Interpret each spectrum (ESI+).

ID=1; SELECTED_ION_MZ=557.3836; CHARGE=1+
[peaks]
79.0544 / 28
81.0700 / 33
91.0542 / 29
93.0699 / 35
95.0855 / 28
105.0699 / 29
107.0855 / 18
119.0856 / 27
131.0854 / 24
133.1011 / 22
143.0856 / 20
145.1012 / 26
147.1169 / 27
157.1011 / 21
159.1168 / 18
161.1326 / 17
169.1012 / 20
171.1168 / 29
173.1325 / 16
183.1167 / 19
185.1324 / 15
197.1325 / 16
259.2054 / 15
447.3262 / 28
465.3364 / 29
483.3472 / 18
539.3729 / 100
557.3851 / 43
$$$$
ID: Composition C34H53O6+; not identified further. Estimated probability 1.00. tR 12.3 min.
Peaks: 79.0544 C6H7+; 81.0700 C6H9+; 91.0542 C7H7+; 93.0699 C7H9+; 95.0855 C7H11+; 105.0699 C8H9+; 107.0855 C8H11+; 119.0856 C9H11+; 131.0854 C10H11+; 133.1011 C10H13+; 143.0856 C11H11+; 145.1012 C11H13+; 147.1169 C11H15+; 157.1011 C12H13+; 159.1168 C12H15+; 161.1326 C12H17+; 169.1012 C13H13+; 171.1168 C13H15+; 173.1325 C13H17+; 183.1167 C14H15+; 185.1324 C14H17+; 197.1325 C15H17+; 259.2054 C18H27O+; 447.3262 C31H43O2+; 465.3364 C31H45O3+ (C3H8O3 lost); 483.3472 C31H47O4+ (C3H6O2 lost); 539.3729 C34H51O5+ (H2O lost); 557.3851 precursor

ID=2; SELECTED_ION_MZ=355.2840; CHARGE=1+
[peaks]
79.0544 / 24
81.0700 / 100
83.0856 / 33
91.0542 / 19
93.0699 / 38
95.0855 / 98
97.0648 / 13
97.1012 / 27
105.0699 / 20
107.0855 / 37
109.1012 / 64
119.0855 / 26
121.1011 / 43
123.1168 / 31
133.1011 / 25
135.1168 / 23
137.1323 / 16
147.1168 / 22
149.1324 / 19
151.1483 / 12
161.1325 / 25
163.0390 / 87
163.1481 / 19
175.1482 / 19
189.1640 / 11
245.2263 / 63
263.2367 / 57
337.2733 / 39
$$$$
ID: Composition C21H39O4+; not identified further. Estimated probability 1.00. tR 12.4 min.
Peaks: 79.0544 C6H7+; 81.0700 C6H9+; 83.0856 C6H11+; 91.0542 C7H7+; 93.0699 C7H9+; 95.0855 C7H11+; 97.0648 C6H9O+; 97.1012 C7H13+; 105.0699 C8H9+; 107.0855 C8H11+; 109.1012 C8H13+; 119.0855 C9H11+; 121.1011 C9H13+; 123.1168 C9H15+; 133.1011 C10H13+; 135.1168 C10H15+; 137.1323 C10H17+; 147.1168 C11H15+; 149.1324 C11H17+; 151.1483 C11H19+; 161.1325 C12H17+; 163.1481 C12H19+; 175.1482 C13H19+; 189.1640 C14H21+; 245.2263 C18H29+; 263.2367 C18H31O+ (C3H8O3 lost); 337.2733 C21H37O3+ (H2O lost)

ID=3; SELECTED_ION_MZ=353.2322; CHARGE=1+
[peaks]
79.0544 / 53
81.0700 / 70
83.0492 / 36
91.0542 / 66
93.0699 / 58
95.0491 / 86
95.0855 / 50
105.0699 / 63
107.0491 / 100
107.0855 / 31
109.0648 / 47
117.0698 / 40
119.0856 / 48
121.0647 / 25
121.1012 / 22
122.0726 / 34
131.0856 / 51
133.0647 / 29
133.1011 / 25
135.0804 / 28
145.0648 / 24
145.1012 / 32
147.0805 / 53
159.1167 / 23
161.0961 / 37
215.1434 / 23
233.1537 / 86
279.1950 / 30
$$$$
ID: Composition C20H33O5+; not identified further. Estimated probability 1.00. tR 12.3 min.
Peaks: 79.0544 C6H7+; 81.0700 C6H9+; 83.0492 C5H7O+; 91.0542 C7H7+; 93.0699 C7H9+; 95.0491 C6H7O+; 95.0855 C7H11+; 105.0699 C8H9+; 107.0491 C7H7O+; 107.0855 C8H11+; 109.0648 C7H9O+; 117.0698 C9H9+; 119.0856 C9H11+; 121.0647 C8H9O+; 121.1012 C9H13+; 122.0726 C8H10O+•; 131.0856 C10H11+; 133.0647 C9H9O+; 133.1011 C10H13+; 135.0804 C9H11O+; 145.0648 C10H9O+; 145.1012 C11H13+; 147.0805 C10H11O+; 159.1167 C12H15+; 161.0961 C11H13O+; 233.1537 C15H21O2+; 279.1950 C17H27O3+ (C3H6O2 lost)

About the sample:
Sample origin: Solanum lycopersicum
MS platform: Q Exactive
Preparation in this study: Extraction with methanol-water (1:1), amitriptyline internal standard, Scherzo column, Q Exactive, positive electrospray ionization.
Run details: material: Seedling; extract: methanol-water (1:1); method: Scherzo column, positive ESI, Q Exactive; time: 2 days post planting
Title: Tomato Endophyte Positive Mode
Accession: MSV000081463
